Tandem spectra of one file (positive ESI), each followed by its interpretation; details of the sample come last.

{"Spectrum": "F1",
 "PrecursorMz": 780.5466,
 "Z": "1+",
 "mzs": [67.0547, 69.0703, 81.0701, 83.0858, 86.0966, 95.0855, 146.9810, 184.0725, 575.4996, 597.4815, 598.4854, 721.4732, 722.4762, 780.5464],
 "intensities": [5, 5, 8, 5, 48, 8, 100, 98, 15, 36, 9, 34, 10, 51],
 "label": ["C5H7+", "C5H9+", "C6H9+", "C6H11+", "C5H12N+", "C7H11+", "C2H5NaO4P+", "", "C35H68NaO4+", "", "", "", "", "C42H80NNaO8P+ (precursor)"]}
Assignment: The ion is C42H80NNaO8P+. RT 798 s. Energy setting: 30.

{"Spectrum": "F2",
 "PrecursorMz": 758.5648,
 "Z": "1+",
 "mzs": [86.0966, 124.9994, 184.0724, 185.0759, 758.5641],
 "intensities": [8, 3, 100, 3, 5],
 "label": ["C5H12N+", "", "C5H15NO4P+", "", "C42H81NO8P+ (precursor)"]}
Assignment: phosphatidylcholine; PC 34:2; C42H80NO8P; [M+H]+. RT 798 s. Energy setting: 30.

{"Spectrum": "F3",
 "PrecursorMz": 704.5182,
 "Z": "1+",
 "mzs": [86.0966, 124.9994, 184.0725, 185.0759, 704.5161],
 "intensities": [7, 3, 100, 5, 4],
 "label": ["C5H12N+", "", "C5H15NO4P+", "", "C38H75NO8P+ (precursor)"]}
Assignment: Lipid: PC 30:1 (C38H74NO8P, [M+H]+). RT 798 s. Energy setting: 30.

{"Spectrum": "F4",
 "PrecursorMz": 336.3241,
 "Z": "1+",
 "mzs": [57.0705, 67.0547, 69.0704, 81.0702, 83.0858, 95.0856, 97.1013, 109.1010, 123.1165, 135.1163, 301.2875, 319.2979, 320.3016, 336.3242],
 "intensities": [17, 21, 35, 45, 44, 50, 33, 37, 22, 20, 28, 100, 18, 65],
 "label": ["C4H9+", "C5H7+", "C5H9+", "C6H9+", "C6H11+", "C7H11+", "C7H13+", "C8H13+", "C9H15+", "C10H15+", "C22H37+ loss of H2O + NH3", "C22H39O+ loss of NH3", "", "C22H42NO+ (precursor)"]}
Assignment: C22H42NO+; most likely C22H41NO as [M+H]+. No structure assigned. RT 799 s. Energy setting: 30.

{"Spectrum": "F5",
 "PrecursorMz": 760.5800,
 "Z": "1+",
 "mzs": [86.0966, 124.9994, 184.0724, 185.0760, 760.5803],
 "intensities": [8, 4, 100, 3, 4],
 "label": ["C5H12N+", "", "C5H15NO4P+", "", "C42H83NO8P+ (precursor)"]}
Assignment: PC 34:1, C42H82NO8P, [M+H]+; phosphatidylcholine by its class-specific fragments. RT 799 s. Energy setting: 30.

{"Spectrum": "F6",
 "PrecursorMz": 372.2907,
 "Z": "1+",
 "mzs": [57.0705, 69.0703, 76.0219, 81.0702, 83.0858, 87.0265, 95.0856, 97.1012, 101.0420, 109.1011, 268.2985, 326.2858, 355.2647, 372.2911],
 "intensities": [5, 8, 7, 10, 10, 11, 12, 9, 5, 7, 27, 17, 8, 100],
 "label": ["C4H9+", "C5H9+", "C2H6NS+", "C6H9+", "C6H11+", "C4H7S+", "C7H11+", "C7H13+", "C5H9S+", "C8H13+", "C18H38N+", "", "C21H39O2S+ loss of NH3", "C21H42NO2S+ (precursor)"]}
Assignment: C21H42NO2S+; most likely C21H41NO2S as [M+H]+. No structure assigned. Likely class: Carboxylic acids and derivatives. RT 799 s. Energy setting: 30.
Structure candidates for C21H41NO2S [M+H]+, most likely first: 0.20 CCCCCCCCCCCCCCCCCC1NC(C(=O)O)CS1 (in silico); 0.80 none of these

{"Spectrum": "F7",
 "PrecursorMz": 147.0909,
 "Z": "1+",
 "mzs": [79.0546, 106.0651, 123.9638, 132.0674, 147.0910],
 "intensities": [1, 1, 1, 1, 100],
 "label": ["C6H7+ loss of C3H4N2", "C7H8N+ loss of C2H3N", "", "C8H8N2+•", "C9H11N2+ (precursor)"]}
Assignment: The ion is C9H11N2+. RT 800 s. Energy setting: 30.

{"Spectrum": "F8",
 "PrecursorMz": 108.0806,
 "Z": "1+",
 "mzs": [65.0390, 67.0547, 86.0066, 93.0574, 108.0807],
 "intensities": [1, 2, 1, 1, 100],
 "label": ["C5H5+ loss of C2H5N", "C5H7+ loss of C2H3N", "", "C6H7N+•", "C7H10N+ (precursor)"]}
Assignment: The ion is C7H10N+. RT 800 s. Energy setting: 30.

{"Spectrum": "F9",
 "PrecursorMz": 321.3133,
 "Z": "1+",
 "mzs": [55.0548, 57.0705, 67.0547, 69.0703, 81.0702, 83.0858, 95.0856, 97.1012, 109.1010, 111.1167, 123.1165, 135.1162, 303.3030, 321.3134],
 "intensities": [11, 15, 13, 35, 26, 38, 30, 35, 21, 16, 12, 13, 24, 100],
 "label": ["C4H7+", "C4H9+", "C5H7+", "C5H9+", "C6H9+", "C6H11+", "C7H11+", "C7H13+", "C8H13+", "C8H15+", "C9H15+", "C10H15+", "", "C22H41O+ (precursor)"]}
Assignment: The ion is C22H41O+. Likely class: Fatty Acyls. RT 800 s. Energy setting: 30.

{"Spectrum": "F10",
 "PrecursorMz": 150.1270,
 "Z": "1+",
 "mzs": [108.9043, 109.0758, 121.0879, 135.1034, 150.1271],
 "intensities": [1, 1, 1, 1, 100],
 "label": ["", "", "C8H11N+•", "C9H13N+•", "C10H16N+ (precursor)"]}
Assignment: The ion is C10H16N+. RT 800 s. Energy setting: 30.

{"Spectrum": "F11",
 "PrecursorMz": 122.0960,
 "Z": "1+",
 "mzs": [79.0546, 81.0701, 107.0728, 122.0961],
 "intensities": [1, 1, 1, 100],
 "label": ["C6H7+ loss of C2H5N", "C6H9+ loss of C2H3N", "C7H9N+•", "C8H12N+ (precursor)"]}
Assignment: The ion is C8H12N+. RT 800 s. Energy setting: 30.

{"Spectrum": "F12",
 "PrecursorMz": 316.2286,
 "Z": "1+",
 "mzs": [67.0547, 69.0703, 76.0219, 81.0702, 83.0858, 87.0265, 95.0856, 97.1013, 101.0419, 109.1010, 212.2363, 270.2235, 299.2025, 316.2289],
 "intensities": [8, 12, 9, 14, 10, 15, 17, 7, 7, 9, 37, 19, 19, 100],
 "label": ["C5H7+", "C5H9+", "C2H6NS+", "C6H9+", "C6H11+", "C4H7S+", "C7H11+", "C7H13+", "C5H9S+", "C8H13+", "C14H30N+", "", "C17H31O2S+ loss of NH3", "C17H34NO2S+ (precursor)"]}
Assignment: C17H34NO2S+; most likely C17H33NO2S as [M+H]+. No structure assigned. Likely class: Carboxylic acids and derivatives. RT 801 s. Energy setting: 30.
Structure candidates for C17H33NO2S [M+H]+, most likely first: 0.42 2-tridecyl-1,3-thiazolidine-4-carboxylic acid, CCCCCCCCCCCCCC1NC(C(=O)O)CS1; 0.58 none of these

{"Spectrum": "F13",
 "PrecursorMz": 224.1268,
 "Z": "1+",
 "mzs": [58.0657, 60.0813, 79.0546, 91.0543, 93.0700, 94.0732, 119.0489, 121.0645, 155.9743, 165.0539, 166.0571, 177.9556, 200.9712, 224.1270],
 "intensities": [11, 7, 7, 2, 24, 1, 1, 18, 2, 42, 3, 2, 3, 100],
 "label": ["C3H8N+", "C3H10N+", "C6H7+", "", "C7H9+", "", "", "C8H9O+", "", "C9H9O3+ loss of C3H9N", "", "", "", "C12H18NO3+ (precursor)"]}
Assignment: The ion is C12H18NO3+. RT 801 s. Energy setting: 30.

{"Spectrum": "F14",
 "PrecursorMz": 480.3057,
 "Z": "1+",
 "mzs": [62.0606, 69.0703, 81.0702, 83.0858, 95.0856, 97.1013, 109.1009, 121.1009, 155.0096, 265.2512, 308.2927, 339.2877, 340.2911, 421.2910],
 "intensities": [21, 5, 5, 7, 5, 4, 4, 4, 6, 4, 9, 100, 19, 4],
 "label": ["C2H8NO+", "C5H9+", "C6H9+", "C6H11+", "C7H11+", "C7H13+", "", "C9H13+", "C3H8O5P+", "C18H33O+", "", "C21H39O3+", "", ""]}
Assignment: LPE 18:1, C23H46NO7P, [M+H]+; lysophosphatidylethanolamine by its class-specific fragments. RT 801 s. Energy setting: 30.

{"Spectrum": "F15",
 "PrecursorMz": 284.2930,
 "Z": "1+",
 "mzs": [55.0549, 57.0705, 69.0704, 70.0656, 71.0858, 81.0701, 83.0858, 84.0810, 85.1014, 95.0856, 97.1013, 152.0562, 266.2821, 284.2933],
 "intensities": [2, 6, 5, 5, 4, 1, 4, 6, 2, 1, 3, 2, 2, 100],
 "label": ["C4H7+", "C4H9+", "C5H9+", "C4H8N+", "C5H11+", "C6H9+", "C6H11+", "C5H10N+", "C6H13+", "C7H11+", "C7H13+", "", "", "C18H38NO+ (precursor)"]}
Assignment: C18H38NO+; most likely C18H37NO as [M+H]+. No structure assigned. RT 802 s. Energy setting: 30.
Structure candidates for C18H37NO [M+H]+, most likely first: 0.18 N-octadecylidenehydroxylamine, CCCCCCCCCCCCCCCCCC=NO; 0.82 none of these

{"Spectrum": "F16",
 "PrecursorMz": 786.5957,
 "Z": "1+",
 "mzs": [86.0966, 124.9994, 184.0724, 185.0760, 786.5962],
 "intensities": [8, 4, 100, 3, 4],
 "label": ["C5H12N+", "", "C5H15NO4P+", "", "C44H85NO8P+ (precursor)"]}
Assignment: [M+H]+ of PC 36:2, C44H84NO8P (rule-based lipid annotation). RT 802 s. Energy setting: 30.

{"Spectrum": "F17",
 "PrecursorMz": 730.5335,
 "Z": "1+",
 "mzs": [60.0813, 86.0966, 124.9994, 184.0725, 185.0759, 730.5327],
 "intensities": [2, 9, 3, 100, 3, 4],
 "label": ["", "C5H12N+", "", "C5H15NO4P+", "", "C40H77NO8P+ (precursor)"]}
Assignment: Lipid: PC 32:2 (C40H76NO8P, [M+H]+). RT 802 s. Energy setting: 30.

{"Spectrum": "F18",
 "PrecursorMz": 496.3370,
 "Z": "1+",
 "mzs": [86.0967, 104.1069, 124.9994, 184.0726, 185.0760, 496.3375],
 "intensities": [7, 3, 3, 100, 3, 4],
 "label": ["C5H12N+", "", "", "C5H15NO4P+", "", "C24H51NO7P+ (precursor)"]}
Assignment: lysophosphatidylcholine; LPC 16:0; C24H50NO7P; [M+H]+. RT 803 s. Energy setting: 30.

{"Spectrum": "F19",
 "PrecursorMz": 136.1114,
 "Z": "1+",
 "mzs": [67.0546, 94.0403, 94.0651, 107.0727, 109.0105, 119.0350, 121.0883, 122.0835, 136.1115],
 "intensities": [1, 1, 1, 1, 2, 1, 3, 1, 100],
 "label": ["C5H7+ loss of C4H7N", "", "C6H8N+ loss of C3H6", "C7H9N+•", "", "", "C8H11N+•", "", "C9H14N+ (precursor)"]}
Assignment: The ion is C9H14N+. RT 803 s. Energy setting: 30.

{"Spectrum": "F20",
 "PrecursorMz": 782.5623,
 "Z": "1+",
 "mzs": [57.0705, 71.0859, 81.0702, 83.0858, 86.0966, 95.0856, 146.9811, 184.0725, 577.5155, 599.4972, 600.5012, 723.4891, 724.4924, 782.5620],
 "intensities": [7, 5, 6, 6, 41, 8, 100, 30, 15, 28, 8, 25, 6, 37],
 "label": ["C4H9+", "C5H11+", "C6H9+", "C6H11+", "C5H12N+", "C7H11+", "C2H5NaO4P+", "", "C35H70NaO4+", "", "", "", "", "C42H82NNaO8P+ (precursor)"]}
Assignment: [M+Na]+ of PC 34:1, C42H82NO8P. RT 803 s. Energy setting: 30.

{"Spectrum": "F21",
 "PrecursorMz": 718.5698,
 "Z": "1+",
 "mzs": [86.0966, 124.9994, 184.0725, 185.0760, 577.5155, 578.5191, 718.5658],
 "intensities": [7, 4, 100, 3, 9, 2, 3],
 "label": ["C5H12N+", "", "C5H15NO4P+", "", "", "", "C40H81NO7P+ (precursor)"]}
Assignment: Level 3: PC O-32:1 | C40H80NO7P | [M+H]+. RT 804 s. Energy setting: 30.

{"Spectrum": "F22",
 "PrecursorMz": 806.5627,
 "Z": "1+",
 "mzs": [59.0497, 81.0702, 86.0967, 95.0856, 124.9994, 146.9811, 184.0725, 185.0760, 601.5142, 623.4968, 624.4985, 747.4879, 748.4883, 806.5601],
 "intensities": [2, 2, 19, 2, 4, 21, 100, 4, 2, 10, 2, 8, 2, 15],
 "label": ["", "", "C5H12N+", "", "C2H6O4P+", "", "C5H15NO4P+", "", "", "", "", "", "", "C46H81NO8P+ (precursor)"]}
Assignment: [M+H]+ of PC 38:6, C46H80NO8P. RT 804 s. Energy setting: 30.

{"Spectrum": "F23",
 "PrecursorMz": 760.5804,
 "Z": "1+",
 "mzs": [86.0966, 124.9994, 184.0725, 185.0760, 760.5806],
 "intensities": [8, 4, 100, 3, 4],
 "label": ["C5H12N+", "", "C5H15NO4P+", "", "C42H83NO8P+ (precursor)"]}
Assignment: [M+H]+ of PC 34:1, C42H82NO8P (rule-based lipid annotation). RT 804 s. Energy setting: 30.

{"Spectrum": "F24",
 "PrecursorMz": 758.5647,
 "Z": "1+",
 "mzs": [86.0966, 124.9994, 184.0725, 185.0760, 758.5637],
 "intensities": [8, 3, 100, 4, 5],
 "label": ["C5H12N+", "", "C5H15NO4P+", "", "C42H81NO8P+ (precursor)"]}
Assignment: Fragments are those of a phosphatidylcholine. Mass fits PC 34:2, C42H80NO8P, as [M+H]+. RT 804 s. Energy setting: 30.

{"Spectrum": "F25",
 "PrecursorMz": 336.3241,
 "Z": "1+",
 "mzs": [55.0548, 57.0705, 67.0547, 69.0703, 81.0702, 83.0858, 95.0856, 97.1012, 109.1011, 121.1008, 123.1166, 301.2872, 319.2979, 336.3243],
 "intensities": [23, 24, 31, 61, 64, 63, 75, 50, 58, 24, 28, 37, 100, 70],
 "label": ["C4H7+", "C4H9+", "C5H7+", "C5H9+", "C6H9+", "C6H11+", "C7H11+", "C7H13+", "C8H13+", "C9H13+", "C9H15+", "", "C22H39O+ loss of NH3", "C22H42NO+ (precursor)"]}
Assignment: C22H42NO+; most likely C22H41NO as [M+H]+. No structure assigned. RT 804 s. Energy setting: 30.

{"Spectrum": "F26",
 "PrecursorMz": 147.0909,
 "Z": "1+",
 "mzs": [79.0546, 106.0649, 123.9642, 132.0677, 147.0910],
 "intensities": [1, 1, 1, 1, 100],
 "label": ["C6H7+ loss of C3H4N2", "C7H8N+ loss of C2H3N", "", "C8H8N2+•", "C9H11N2+ (precursor)"]}
Assignment: The ion is C9H11N2+. RT 805 s. Energy setting: 30.

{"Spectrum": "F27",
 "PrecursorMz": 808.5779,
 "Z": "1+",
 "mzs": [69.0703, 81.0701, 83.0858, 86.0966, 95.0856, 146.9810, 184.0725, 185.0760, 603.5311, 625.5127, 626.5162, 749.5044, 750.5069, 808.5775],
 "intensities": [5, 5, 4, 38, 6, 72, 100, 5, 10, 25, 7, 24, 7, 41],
 "label": ["", "C6H9+", "C6H11+", "C5H12N+", "C7H11+", "C2H5NaO4P+", "", "", "C37H72NaO4+", "", "", "", "", "C44H84NNaO8P+ (precursor)"]}
Assignment: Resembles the [M+Na]+ spectrum of PC 34:1 (m/z 782.5670); the precursor differs by +C2H2. Likely C44H84NO8P, observed as [M+Na]+. Treat the relationship as a lead only. RT 805 s. Energy setting: 30.

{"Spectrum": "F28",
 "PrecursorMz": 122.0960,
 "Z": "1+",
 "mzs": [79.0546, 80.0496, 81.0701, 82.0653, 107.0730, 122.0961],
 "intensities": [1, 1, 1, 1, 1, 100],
 "label": ["C6H7+ loss of C2H5N", "C5H6N+ loss of C3H6", "C6H9+ loss of C2H3N", "C5H8N+ loss of C3H4", "C7H9N+•", "C8H12N+ (precursor)"]}
Assignment: The ion is C8H12N+. RT 806 s. Energy setting: 30.

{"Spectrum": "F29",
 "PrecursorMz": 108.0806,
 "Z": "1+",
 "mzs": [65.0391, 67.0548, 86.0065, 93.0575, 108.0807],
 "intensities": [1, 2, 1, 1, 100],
 "label": ["C5H5+ loss of C2H5N", "C5H7+ loss of C2H3N", "", "C6H7N+•", "C7H10N+ (precursor)"]}
Assignment: The ion is C7H10N+. RT 806 s. Energy setting: 30.

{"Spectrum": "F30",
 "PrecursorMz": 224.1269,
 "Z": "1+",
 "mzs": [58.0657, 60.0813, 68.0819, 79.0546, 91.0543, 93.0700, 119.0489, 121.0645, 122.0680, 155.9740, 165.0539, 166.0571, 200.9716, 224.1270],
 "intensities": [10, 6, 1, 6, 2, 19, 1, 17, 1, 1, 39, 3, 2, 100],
 "label": ["C3H8N+", "C3H10N+", "", "C6H7+", "C7H7+", "C7H9+", "", "C8H9O+", "", "", "C9H9O3+ loss of C3H9N", "", "", "C12H18NO3+ (precursor)"]}
Assignment: The ion is C12H18NO3+. RT 807 s. Energy setting: 30.
Structure candidates for C12H18NO3 [M]+, most likely first: 0.10 tyrosine betaine, C[N+](C)(C)C(Cc1ccc(O)cc1)C(=O)O; 0.05 C[N+](C)(C)CC(OC(=O)O)c1ccccc1 (in silico); 0.85 none of these

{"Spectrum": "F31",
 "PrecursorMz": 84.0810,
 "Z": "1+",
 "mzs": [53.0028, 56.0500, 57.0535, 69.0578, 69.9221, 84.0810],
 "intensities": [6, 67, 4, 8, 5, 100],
 "label": ["", "C3H6N+ loss of C2H4", "", "", "", "C5H10N+ (precursor)"]}
Assignment: The ion is C5H10N+. RT 807 s. Energy setting: 30.
Structure candidates for C5H9N [M+H]+, most likely first: 0.30 Pentanenitrile, CCCCC#N; 0.04 2-methyl-3-methylideneazetidine, C=C1CNC1C; 0.66 none of these

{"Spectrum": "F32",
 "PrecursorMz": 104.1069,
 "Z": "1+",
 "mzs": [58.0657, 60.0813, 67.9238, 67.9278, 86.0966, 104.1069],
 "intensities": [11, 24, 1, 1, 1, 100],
 "label": ["C3H8N+ loss of C2H6O", "C3H10N+ loss of C2H4O", "", "", "", "C5H14NO+ (precursor)"]}
Assignment: The ion is C5H14NO+. Likely class: Organonitrogen compounds. May be an in-source fragment. RT 807 s. Energy setting: 30.

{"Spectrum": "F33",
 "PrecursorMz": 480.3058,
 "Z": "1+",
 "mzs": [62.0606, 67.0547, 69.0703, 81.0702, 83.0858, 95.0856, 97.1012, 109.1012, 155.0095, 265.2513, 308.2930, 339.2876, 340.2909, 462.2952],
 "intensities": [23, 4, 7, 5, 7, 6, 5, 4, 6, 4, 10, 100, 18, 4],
 "label": ["C2H8NO+", "", "C5H9+", "C6H9+", "C6H11+", "C7H11+", "C7H13+", "", "C3H8O5P+", "", "", "C21H39O3+", "", ""]}
Assignment: Fragments are those of a lysophosphatidylethanolamine. Mass fits LPE 18:1, C23H46NO7P, as [M+H]+. RT 808 s. Energy setting: 30.

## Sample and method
Species: Homo sapiens
Treatment: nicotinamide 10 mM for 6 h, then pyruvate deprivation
Material: colorectal cancer cells
Method: positive mode, HSS T3 reversed phase
Genotype: SIRT3 knockdown (shSIRT3)
Time: 72 h pyruvate deprivation
Strain: RKO
Data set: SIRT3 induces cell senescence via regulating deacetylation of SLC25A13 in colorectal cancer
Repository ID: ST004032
